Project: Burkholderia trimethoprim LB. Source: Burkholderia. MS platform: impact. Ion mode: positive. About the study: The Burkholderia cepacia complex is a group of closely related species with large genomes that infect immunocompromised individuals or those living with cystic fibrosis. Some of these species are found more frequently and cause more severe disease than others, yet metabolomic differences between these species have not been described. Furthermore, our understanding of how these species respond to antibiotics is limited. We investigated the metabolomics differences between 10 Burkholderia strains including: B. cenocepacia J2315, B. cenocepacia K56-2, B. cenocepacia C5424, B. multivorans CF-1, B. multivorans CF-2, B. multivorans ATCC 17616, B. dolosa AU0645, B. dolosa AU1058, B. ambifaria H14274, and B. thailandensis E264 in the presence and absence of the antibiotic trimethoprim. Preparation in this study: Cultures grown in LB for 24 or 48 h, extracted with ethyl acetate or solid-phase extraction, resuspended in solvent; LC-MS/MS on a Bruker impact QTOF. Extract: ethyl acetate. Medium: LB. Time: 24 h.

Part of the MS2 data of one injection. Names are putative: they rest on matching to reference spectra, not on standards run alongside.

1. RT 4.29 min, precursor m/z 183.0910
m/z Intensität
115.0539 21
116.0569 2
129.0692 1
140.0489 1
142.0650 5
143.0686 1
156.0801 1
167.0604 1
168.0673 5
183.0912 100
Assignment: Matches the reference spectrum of Harman. Formula C12H10N2, ion [M+H]+, structure Cc1nccc2c1[nH]c1ccccc12. Belongs to Alkaloids and derivatives > Harmala alkaloids.
Peak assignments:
- 115.0539 C9H7+ (loss of C3H4N2)
- 142.0650 C10H8N+ (loss of C2H3N)
- 167.0604 C11H7N2+ (loss of CH4)
- 168.0673 C11H8N2+•
- 183.0912 precursor

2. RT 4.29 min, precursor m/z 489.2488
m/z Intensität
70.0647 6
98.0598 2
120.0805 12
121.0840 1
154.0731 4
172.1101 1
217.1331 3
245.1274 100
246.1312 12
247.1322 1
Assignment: The ion is C28H33N4O4+. Class: Carboxylic acids and derivatives. Confidence 1.00.
Peak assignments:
- 70.0647 C4H8N+
- 120.0805 C8H10N+
- 245.1274 C14H17N2O2+

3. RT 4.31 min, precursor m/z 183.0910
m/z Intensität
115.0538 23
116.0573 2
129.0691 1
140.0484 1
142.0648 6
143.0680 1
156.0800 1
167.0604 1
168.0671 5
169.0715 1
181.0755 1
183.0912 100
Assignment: Harman, Cc1nccc2c1[nH]c1ccccc12; C12H10N2, [M+H]+. No standard was run. Class: Harmala alkaloids. Confidence 0.93.
Peak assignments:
- 115.0538 C9H7+ (loss of C3H4N2)
- 129.0691 C10H9+ (loss of C2H2N2)
- 142.0648 C10H8N+ (loss of C2H3N)
- 167.0604 C11H7N2+ (loss of CH4)
- 168.0671 C11H8N2+•
- 183.0912 precursor
Structure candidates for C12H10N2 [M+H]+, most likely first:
- Harman, Cc1nccc2c1[nH]c1ccccc12: 0.93
- something else: 0.07

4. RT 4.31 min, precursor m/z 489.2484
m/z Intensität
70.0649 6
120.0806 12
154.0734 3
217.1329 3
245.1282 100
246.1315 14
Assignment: The ion is C28H33N4O4+. Class: Carboxylic acids and derivatives. Confidence 1.00.
Peak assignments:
- 70.0649 C4H8N+
- 120.0806 C8H10N+
- 245.1282 C14H17N2O2+

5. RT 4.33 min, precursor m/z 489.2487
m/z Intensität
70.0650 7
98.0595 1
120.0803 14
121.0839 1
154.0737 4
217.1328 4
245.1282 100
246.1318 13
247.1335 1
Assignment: The ion is C28H33N4O4+. Class: Carboxylic acids and derivatives. Confidence 1.00.
Peak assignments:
- 70.0650 C4H8N+
- 120.0803 C8H10N+
- 245.1282 C14H17N2O2+

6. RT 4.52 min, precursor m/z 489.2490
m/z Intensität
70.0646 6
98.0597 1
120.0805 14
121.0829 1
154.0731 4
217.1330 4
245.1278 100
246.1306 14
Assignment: The ion is C28H33N4O4+. Class: Carboxylic acids and derivatives. Confidence 1.00.
Peak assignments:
- 70.0646 C4H8N+
- 120.0805 C8H10N+
- 217.1330 C13H17N2O+
- 245.1278 C14H17N2O2+

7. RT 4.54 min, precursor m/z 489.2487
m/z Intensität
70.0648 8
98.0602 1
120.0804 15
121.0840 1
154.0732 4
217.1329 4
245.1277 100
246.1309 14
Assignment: The ion is C28H33N4O4+. Class: Carboxylic acids and derivatives. Confidence 1.00.
Peak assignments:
- 70.0648 C4H8N+
- 120.0804 C8H10N+
- 217.1329 C13H17N2O+
- 245.1277 C14H17N2O2+

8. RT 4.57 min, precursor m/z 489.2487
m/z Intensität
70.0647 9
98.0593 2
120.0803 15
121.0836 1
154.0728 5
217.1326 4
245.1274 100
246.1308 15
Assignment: The ion is C28H33N4O4+. Class: Carboxylic acids and derivatives. Confidence 1.00.
Peak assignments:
- 70.0647 C4H8N+
- 120.0803 C8H10N+
- 217.1326 C13H17N2O+
- 245.1274 C14H17N2O2+

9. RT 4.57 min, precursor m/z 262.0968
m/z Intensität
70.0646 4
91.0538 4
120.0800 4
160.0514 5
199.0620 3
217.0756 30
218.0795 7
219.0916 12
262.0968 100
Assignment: Ion C16H12N3O+, likely [M+H]+ of C16H11N3O; structure open. Confidence 0.90.
Peak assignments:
- 91.0538 C7H7+
- 217.0756 C15H9N2+ (loss of CH3NO)
- 219.0916 C15H11N2+ (loss of HNCO)
- 262.0968 precursor
Structure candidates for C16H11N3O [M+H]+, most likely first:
- 10H-indolo[3,2-b]quinoline-11-carboxamide, NC(=O)c1c2ccccc2nc2c1[nH]c1ccccc12: 0.49
- 5-cyanobenzo[b][1]benzazepine-11-carboxamide, N#CC1=Cc2ccccc2N(C(N)=O)c2ccccc21: 0.03
- something else: 0.48

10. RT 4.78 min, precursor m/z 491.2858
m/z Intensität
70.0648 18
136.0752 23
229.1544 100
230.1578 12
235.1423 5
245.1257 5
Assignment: The ion is C25H39N4O6+. Confidence 0.99.
Peak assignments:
- 70.0648 C4H8N+
- 136.0752 C8H10NO+
- 229.1544 C11H21N2O3+

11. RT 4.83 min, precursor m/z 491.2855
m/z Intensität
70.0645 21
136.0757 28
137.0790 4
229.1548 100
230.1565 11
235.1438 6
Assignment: The ion is C25H39N4O6+. Class: Carboxylic acids and derivatives. Confidence 1.00.
Peak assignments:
- 70.0645 C4H8N+
- 136.0757 C8H10NO+
- 229.1548 C11H21N2O3+
- 235.1438 C13H19N2O2+

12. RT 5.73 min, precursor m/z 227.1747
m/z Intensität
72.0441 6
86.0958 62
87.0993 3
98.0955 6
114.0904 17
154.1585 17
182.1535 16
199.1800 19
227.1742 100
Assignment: The ion is C12H23N2O2+. Class: Carboxylic acids and derivatives. Confidence 1.00.
Peak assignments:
- 72.0441 C3H6NO+
- 86.0958 C5H12N+
- 98.0955 C6H12N+
- 114.0904 C6H12NO+
- 154.1585 C10H20N+ (loss of C2H3NO2)
- 182.1535 C11H20NO+ (loss of CH3NO)
- 199.1800 C11H23N2O+ (loss of CO)
- 227.1742 precursor

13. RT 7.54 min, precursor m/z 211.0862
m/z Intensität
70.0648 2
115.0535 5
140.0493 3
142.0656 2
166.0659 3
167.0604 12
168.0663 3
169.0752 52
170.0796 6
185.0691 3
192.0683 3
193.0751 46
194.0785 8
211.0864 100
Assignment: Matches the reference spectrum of 1-acetyl beta carboline. Formula C13H10N2O, ion [M+H]+, structure CC(=O)c1nccc2c1[nH]c1ccccc12. (Alkaloids and derivatives / Harmala alkaloids).
Peak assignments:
- 167.0604 C11H7N2+ (loss of C2H4O)
- 169.0752 C11H9N2+ (loss of C2H2O)
- 193.0751 C13H9N2+ (loss of H2O)
- 211.0864 precursor

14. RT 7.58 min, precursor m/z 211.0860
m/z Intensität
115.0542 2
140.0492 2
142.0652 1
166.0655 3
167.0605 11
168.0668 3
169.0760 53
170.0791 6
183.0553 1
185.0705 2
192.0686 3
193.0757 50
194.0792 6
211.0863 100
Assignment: Level 2: 1-acetyl beta carboline | C13H10N2O | [M+H]+ | CC(=O)c1nccc2c1[nH]c1ccccc12. Class: Alkaloids and derivatives / Harmala alkaloids.
Peak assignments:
- 166.0655 C12H8N+ (loss of CH3NO)
- 167.0605 C11H7N2+ (loss of C2H4O)
- 169.0760 C11H9N2+ (loss of C2H2O)
- 185.0705 C11H9N2O+ (loss of C2H2)
- 193.0757 C13H9N2+ (loss of H2O)
- 211.0863 precursor

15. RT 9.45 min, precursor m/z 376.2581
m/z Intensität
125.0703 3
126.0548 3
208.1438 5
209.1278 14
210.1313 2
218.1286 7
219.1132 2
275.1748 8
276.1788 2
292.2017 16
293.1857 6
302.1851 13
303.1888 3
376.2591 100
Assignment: The ion is C21H34N3O3+. Class: Benzene and substituted derivatives. Confidence 0.94.
Peak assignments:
- 125.0703 C6H9N2O+
- 126.0548 C6H8NO2+
- 208.1438 C11H18N3O+
- 209.1278 C11H17N2O2+
- 218.1286 C12H16N3O+
- 219.1132 C12H15N2O2+
- 275.1748 C16H23N2O2+
- 292.2017 C16H26N3O2+ (loss of C5H8O)
- 293.1857 C16H25N2O3+ (loss of C5H9N)
- 302.1851 C17H24N3O2+ (loss of C4H10O)
- 376.2591 precursor

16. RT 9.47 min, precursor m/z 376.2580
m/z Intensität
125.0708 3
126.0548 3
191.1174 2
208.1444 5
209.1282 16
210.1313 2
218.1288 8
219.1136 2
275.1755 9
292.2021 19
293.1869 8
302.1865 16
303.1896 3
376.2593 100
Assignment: The ion is C21H34N3O3+. Class: Benzene and substituted derivatives. Confidence 0.94.
Peak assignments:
- 125.0708 C6H9N2O+
- 126.0548 C6H8NO2+
- 191.1174 C11H15N2O+
- 208.1444 C11H18N3O+
- 209.1282 C11H17N2O2+
- 218.1288 C12H16N3O+
- 275.1755 C16H23N2O2+
- 292.2021 C16H26N3O2+ (loss of C5H8O)
- 376.2593 precursor

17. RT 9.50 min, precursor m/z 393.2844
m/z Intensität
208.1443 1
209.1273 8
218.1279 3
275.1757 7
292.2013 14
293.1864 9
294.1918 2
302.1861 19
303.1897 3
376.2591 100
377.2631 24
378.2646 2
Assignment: The ion is C21H37N4O3+. Class: Benzene and substituted derivatives. Confidence 0.97.
Peak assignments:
- 209.1273 C11H17N2O2+
- 275.1757 C16H23N2O2+
- 292.2013 C16H26N3O2+
- 302.1861 C19H26O3+•
- 376.2591 C21H34N3O3+ (loss of NH3)

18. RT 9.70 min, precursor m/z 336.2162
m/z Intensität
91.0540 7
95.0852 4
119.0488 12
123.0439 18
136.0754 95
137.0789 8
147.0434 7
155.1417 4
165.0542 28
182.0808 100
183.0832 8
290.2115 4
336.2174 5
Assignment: [M+H]+ of C10:0 N-Acyl Tyrosine (C19H29NO4); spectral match. CCCCCCCCCC(=O)NC(Cc1ccc(O)cc1)C(=O)O. Compound class: Carboxylic acids and derivatives.
Peak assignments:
- 91.0540 C7H7+ benzyl/tropylium
- 95.0852 C7H11+
- 119.0488 C8H7O+
- 123.0439 C7H7O2+
- 136.0754 C8H10NO+ tyrosine immonium
- 147.0434 C9H7O2+
- 155.1417 C10H19O+ from *C(=O)CCCCCCCCC
- 165.0542 C9H9O3+ from *C(Cc1ccc(O)cc1)C(=O)O
- 182.0808 C9H12NO3+ from *NC(Cc1ccc(O)cc1)C(=O)O
- 290.2115 C18H28NO2+ (loss of CH2O2)
- 336.2174 precursor

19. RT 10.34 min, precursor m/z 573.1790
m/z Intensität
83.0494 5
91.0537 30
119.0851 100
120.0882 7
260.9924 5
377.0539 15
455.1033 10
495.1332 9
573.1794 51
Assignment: Level 4: C25H24F3N8O5+.
Peak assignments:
- 83.0494 C5H7O+
- 91.0537 C7H7+
- 119.0851 C9H11+
- 455.1033 C16H14F3N8O5+
- 495.1332 C19H18F3N8O5+ (loss of C6H6)
- 573.1794 precursor

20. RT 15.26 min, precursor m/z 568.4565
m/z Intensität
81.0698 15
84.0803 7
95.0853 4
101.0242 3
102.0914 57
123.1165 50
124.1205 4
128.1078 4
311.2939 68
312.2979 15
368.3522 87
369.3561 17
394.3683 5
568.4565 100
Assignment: Ion C33H62NO6+, likely [M+H]+ of C33H61NO6; structure open. Class: Fatty Acyls. Confidence 0.97.
Peak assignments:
- 81.0698 C6H9+
- 84.0803 C5H10N+
- 95.0853 C7H11+
- 102.0914 C5H12NO+
- 123.1165 C9H15+
- 311.2939 C20H39O2+
- 368.3522 C23H46NO2+
- 568.4565 precursor
Structure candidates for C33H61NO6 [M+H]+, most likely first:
- CCCCCCCCCCCCCCCCCC(=O)OCCN1C(C)(C)CC(OC(=O)CCC(=O)O)CC1(C)C (in silico): 0.22
- something else: 0.78

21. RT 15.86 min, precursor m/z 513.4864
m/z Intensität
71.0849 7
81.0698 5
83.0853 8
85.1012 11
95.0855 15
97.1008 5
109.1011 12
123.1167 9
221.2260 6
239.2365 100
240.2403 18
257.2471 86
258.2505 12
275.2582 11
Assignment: The ion is C32H65O4+. Class: Fatty Acyls. Confidence 1.00.
Peak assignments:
- 71.0849 C5H11+
- 81.0698 C6H9+
- 83.0853 C6H11+
- 85.1012 C6H13+
- 95.0855 C7H11+
- 97.1008 C7H13+
- 109.1011 C8H13+
- 123.1167 C9H15+
- 221.2260 C16H29+
- 239.2365 C16H31O+
- 257.2471 C16H33O2+
- 275.2582 C16H35O3+

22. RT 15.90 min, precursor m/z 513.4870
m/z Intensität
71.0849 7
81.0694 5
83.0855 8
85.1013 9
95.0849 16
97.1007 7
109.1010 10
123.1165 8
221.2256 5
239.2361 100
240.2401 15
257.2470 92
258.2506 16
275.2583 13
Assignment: The ion is C32H65O4+. Class: Fatty Acyls. Confidence 1.00.
Peak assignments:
- 71.0849 C5H11+
- 81.0694 C6H9+
- 83.0855 C6H11+
- 85.1013 C6H13+
- 95.0849 C7H11+
- 97.1007 C7H13+
- 109.1010 C8H13+
- 123.1165 C9H15+
- 221.2256 C16H29+
- 239.2361 C16H31O+
- 257.2470 C16H33O2+
- 275.2583 C16H35O3+

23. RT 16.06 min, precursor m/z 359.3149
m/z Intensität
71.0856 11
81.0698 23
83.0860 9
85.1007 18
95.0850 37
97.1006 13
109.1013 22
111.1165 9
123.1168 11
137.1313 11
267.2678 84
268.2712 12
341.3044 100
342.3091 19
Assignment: Tentative: MG 18:0 (C21H42O4, [M+H]+). Class: monoacylglycerol.
Peak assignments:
- 71.0856 C5H11+
- 81.0698 C6H9+
- 83.0860 C6H11+
- 85.1007 C6H13+
- 95.0850 C7H11+
- 97.1006 C7H13+
- 109.1013 C8H13+
- 111.1165 C8H15+
- 123.1168 C9H15+
- 137.1313 C10H17+
- 267.2678 C18H35O+ (loss of C3H8O3)
- 341.3044 C21H41O3+ (loss of H2O)

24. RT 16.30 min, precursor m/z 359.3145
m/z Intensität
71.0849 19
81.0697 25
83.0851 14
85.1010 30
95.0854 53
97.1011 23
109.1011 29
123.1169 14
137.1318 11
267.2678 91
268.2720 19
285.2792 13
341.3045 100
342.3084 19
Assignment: Tentative: MG 18:0 (C21H42O4, [M+H]+). Compound class: monoacylglycerol.
Peak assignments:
- 71.0849 C5H11+
- 81.0697 C6H9+
- 83.0851 C6H11+
- 85.1010 C6H13+
- 95.0854 C7H11+
- 97.1011 C7H13+
- 109.1011 C8H13+
- 123.1169 C9H15+
- 137.1318 C10H17+
- 267.2678 C18H35O+ (loss of C3H8O3)
- 341.3045 C21H41O3+ (loss of H2O)

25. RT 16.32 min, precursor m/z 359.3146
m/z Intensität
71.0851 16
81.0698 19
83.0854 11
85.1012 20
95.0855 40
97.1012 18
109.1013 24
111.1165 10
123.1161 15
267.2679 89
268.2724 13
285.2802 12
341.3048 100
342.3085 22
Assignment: C21H42O4, [M+H]+: MG 18:0 or an isomer (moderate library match). Belongs to monoacylglycerol.
Peak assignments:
- 71.0851 C5H11+
- 81.0698 C6H9+
- 83.0854 C6H11+
- 85.1012 C6H13+
- 95.0855 C7H11+
- 97.1012 C7H13+
- 109.1013 C8H13+
- 111.1165 C8H15+
- 123.1161 C9H15+
- 267.2679 C18H35O+ (loss of C3H8O3)
- 341.3048 C21H41O3+ (loss of H2O)

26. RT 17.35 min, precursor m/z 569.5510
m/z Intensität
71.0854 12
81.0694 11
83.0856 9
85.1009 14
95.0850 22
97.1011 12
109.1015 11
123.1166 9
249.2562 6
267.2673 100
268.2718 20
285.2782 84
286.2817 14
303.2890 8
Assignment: The ion is C36H73O4+. Confidence 1.00.
Peak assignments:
- 71.0854 C5H11+
- 81.0694 C6H9+
- 83.0856 C6H11+
- 85.1009 C6H13+
- 95.0850 C7H11+
- 97.1011 C7H13+
- 109.1015 C8H13+
- 123.1166 C9H15+
- 249.2562 C18H33+
- 267.2673 C18H35O+
- 285.2782 C18H37O2+
- 303.2890 C18H39O3+

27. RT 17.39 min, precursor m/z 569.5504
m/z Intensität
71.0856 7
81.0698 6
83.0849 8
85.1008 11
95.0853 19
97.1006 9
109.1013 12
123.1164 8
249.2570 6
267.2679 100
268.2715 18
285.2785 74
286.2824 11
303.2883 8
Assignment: The ion is C36H73O4+. Confidence 1.00.
Peak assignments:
- 71.0856 C5H11+
- 81.0698 C6H9+
- 83.0849 C6H11+
- 85.1008 C6H13+
- 95.0853 C7H11+
- 97.1006 C7H13+
- 109.1013 C8H13+
- 123.1164 C9H15+
- 249.2570 C18H33+
- 267.2679 C18H35O+
- 285.2785 C18H37O2+
- 303.2883 C18H39O3+

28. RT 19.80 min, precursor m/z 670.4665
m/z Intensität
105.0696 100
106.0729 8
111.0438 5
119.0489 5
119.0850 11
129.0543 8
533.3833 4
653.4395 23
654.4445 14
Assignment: Ion formula probably C40H64NO7+. Confidence 0.77.
Peak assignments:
- 105.0696 C8H9+
- 111.0438 C6H7O2+
- 119.0489 C8H7O+
- 119.0850 C9H11+
- 129.0543 C6H9O3+
- 533.3833 C32H53O6+
- 653.4395 C40H61O7+ (loss of NH3)
